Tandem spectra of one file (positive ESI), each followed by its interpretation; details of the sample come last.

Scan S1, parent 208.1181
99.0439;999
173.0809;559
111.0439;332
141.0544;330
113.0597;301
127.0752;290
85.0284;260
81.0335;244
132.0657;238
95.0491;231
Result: Composition C8H18NO5+; not identified further. It comes off at 0.9 min.
Peak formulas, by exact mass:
- m/z 173.0809 C8H13O4+ loss of H2O + NH3
- m/z 141.0544 C7H9O3+ loss of CH9NO2
- m/z 127.0752 C7H11O2+ loss of CH7NO3
- m/z 113.0597 C6H9O2+ loss of C2H9NO3
- m/z 111.0439 C6H7O2+ loss of C2H11NO3
- m/z 99.0439 C5H7O2+ loss of C3H11NO3
- m/z 95.0491 C6H7O+ loss of C2H11NO4
- m/z 85.0284 C4H5O2+ loss of C4H13NO3
- m/z 81.0335 C5H5O+ loss of C3H13NO4

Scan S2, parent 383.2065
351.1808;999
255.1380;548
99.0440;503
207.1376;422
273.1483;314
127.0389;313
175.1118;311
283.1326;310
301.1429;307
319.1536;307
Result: C20H31O7+; most likely C20H30O7 as [M+H]+. No structure assigned. It comes off at 7.8 min.
Peak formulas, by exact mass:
- m/z 351.1808 C19H27O6+ loss of CH4O
- m/z 319.1536 C18H23O5+ loss of C2H8O2
- m/z 301.1429 C18H21O4+ loss of C2H10O3
- m/z 283.1326 C18H19O3+ loss of C2H12O4
- m/z 273.1483 C17H21O3+ loss of C3H10O4
- m/z 255.1380 C17H19O2+ loss of C3H12O5
- m/z 207.1376 C13H19O2+ loss of C7H12O5
- m/z 175.1118 C12H15O+
- m/z 127.0389 C6H7O3+
- m/z 99.0440 C5H7O2+

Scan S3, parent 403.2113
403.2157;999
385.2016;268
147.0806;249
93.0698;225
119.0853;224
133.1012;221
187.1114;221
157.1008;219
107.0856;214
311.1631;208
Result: Unassigned. It comes off at 9.0 min.

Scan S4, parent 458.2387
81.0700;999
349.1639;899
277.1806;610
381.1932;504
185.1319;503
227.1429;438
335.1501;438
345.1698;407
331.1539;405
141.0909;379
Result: C22H36NO9+; most likely C22H32O9 as [M+NH4]+. No structure assigned. It comes off at 8.0 min.
Peak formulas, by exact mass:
- m/z 349.1639 C19H25O6+ loss of C3H11NO3
- m/z 345.1698 C20H25O5+ loss of C2H11NO4
- m/z 331.1539 C19H23O5+ loss of C3H13NO4
- m/z 277.1806 C17H25O3+ loss of C5H11NO6
- m/z 227.1429 C16H19O+
- m/z 185.1319 C14H17+
- m/z 141.0909 C8H13O2+
- m/z 81.0700 C6H9+

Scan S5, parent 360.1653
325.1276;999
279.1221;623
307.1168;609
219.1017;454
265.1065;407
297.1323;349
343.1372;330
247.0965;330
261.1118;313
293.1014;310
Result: C16H26NO8+; most likely C16H22O8 as [M+NH4]+. No structure assigned. It comes off at 4.6 min.
Peak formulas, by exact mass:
- m/z 325.1276 C16H21O7+ loss of H2O + NH3
- m/z 307.1168 C16H19O6+ loss of 2 H2O + NH3
- m/z 297.1323 C15H21O6+ loss of CH5NO2
- m/z 293.1014 C15H17O6+ loss of CH9NO2
- m/z 279.1221 C15H19O5+ loss of CH7NO3
- m/z 265.1065 C14H17O5+ loss of C2H9NO3
- m/z 261.1118 C15H17O4+ loss of CH9NO4
- m/z 247.0965 C14H15O4+ loss of C2H11NO4
- m/z 219.1017 C13H15O3+ loss of C3H11NO5

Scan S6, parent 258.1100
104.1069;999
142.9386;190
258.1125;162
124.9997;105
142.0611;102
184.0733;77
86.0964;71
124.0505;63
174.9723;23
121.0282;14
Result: Composition C8H21NO6P+; not identified further. It comes off at 0.8 min.
Peak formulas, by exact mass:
- m/z 258.1125 C8H21NO6P+ precursor
- m/z 184.0733 C5H15NO4P+ loss of C3H6O2
- m/z 124.9997 C2H6O4P+ loss of C6H15NO2
- m/z 104.1069 C5H14NO+ loss of C3H7O5P
- m/z 86.0964 C5H12N+ loss of C3H9O6P

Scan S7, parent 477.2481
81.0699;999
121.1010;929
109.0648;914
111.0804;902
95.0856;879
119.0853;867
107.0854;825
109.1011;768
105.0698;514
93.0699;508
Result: Composition C26H37O8+; not identified further. It comes off at 8.9 min.
Peak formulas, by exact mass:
- m/z 121.1010 C9H13+
- m/z 119.0853 C9H11+
- m/z 111.0804 C7H11O+
- m/z 109.1011 C8H13+
- m/z 109.0648 C7H9O+
- m/z 107.0854 C8H11+
- m/z 105.0698 C8H9+
- m/z 95.0856 C7H11+
- m/z 93.0699 C7H9+
- m/z 81.0699 C6H9+

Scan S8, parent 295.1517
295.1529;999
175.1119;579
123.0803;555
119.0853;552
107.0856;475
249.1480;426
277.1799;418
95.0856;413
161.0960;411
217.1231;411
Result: C14H24NaO5+; most likely C14H24O5 as [M+Na]+. No structure assigned. Another ion of the same compound would help confirm this. It comes off at 9.2 min.
Peak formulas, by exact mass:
- m/z 295.1529 C14H24NaO5+ precursor
- m/z 217.1231 C14H17O2+ loss of H7NaO3
- m/z 175.1119 C12H15O+ loss of C2H9NaO4
- m/z 161.0960 C11H13O+ loss of C3H11NaO4
- m/z 123.0803 C8H11O+ loss of C6H13NaO4
- m/z 119.0853 C9H11+ loss of C5H13NaO5
- m/z 107.0856 C8H11+ loss of C6H13NaO5
- m/z 95.0856 C7H11+

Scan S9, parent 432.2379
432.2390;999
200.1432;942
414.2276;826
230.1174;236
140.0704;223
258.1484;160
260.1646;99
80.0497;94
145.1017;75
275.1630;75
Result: Composition C24H34NO6+; not identified further. It comes off at 8.0 min.
Peak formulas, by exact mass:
- m/z 432.2390 C24H34NO6+ precursor
- m/z 414.2276 C24H32NO5+ loss of H2O
- m/z 260.1646 C16H22NO2+ loss of C8H12O4
- m/z 258.1484 C16H20NO2+ loss of C8H14O4
- m/z 230.1174 C14H16NO2+
- m/z 200.1432 C14H18N+
- m/z 145.1017 C11H13+
- m/z 140.0704 C7H10NO2+
- m/z 80.0497 C5H6N+

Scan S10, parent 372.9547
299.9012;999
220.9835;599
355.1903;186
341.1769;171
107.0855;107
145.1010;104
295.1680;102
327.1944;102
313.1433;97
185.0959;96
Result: C13H15Br2N2O+; most likely C13H14Br2N2O as [M+H]+. No structure assigned. Class: Indoles and derivatives. It comes off at 8.9 min.
Peak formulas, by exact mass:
- m/z 299.9012 C10H8Br2N+ loss of C3H7NO
- m/z 220.9835 C10H8BrN+•
- m/z 185.0959 C13H13O+ loss of H2Br2N2
- m/z 145.1010 C11H13+
- m/z 107.0855 C8H11+

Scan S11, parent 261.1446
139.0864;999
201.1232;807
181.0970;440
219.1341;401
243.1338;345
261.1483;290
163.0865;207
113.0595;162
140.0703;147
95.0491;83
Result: C11H21N2O5+; most likely C11H20N2O5 as [M+H]+. No structure assigned. It comes off at 0.9 min.
Candidates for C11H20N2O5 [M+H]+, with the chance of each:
- pochonicine, CC(=O)NCC1C(O)C(O)C2C(O)CC(CO)N12, p=0.11
- not listed, p=0.89
Peak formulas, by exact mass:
- m/z 243.1338 C11H19N2O4+ loss of H2O
- m/z 219.1341 C9H19N2O4+ loss of C2H2O
- m/z 201.1232 C9H17N2O3+ loss of C2H4O2
- m/z 181.0970 C9H13N2O2+ loss of C2H8O3
- m/z 163.0865 C9H11N2O+ loss of C2H10O4
- m/z 140.0703 C7H10NO2+ loss of C4H11NO3
- m/z 139.0864 C7H11N2O+ loss of C4H10O4
- m/z 113.0595 C6H9O2+ loss of C5H12N2O3
- m/z 95.0491 C6H7O+ loss of C5H14N2O4

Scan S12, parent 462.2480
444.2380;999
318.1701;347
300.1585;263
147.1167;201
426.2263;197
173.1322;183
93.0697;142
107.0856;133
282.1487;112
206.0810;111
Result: C25H36NO7+; most likely C25H35NO7 as [M+H]+. No structure assigned. It comes off at 8.9 min.
Peak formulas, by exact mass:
- m/z 444.2380 C25H34NO6+ loss of H2O
- m/z 426.2263 C25H32NO5+ loss of 2 H2O
- m/z 318.1701 C18H24NO4+ loss of C7H12O3
- m/z 300.1585 C18H22NO3+ loss of C7H14O4
- m/z 282.1487 C18H20NO2+ loss of C7H16O5
- m/z 206.0810 C11H12NO3+
- m/z 173.1322 C13H17+
- m/z 147.1167 C11H15+
- m/z 107.0856 C8H11+
- m/z 93.0697 C7H9+

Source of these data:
Source given for the study: environmental samples
Acquired on: Q Exactive
Method: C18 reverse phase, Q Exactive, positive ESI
Extract: solid phase extraction (PPL), methanol
Material: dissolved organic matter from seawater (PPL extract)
Data set: Lab ETNP 2017 and 2018
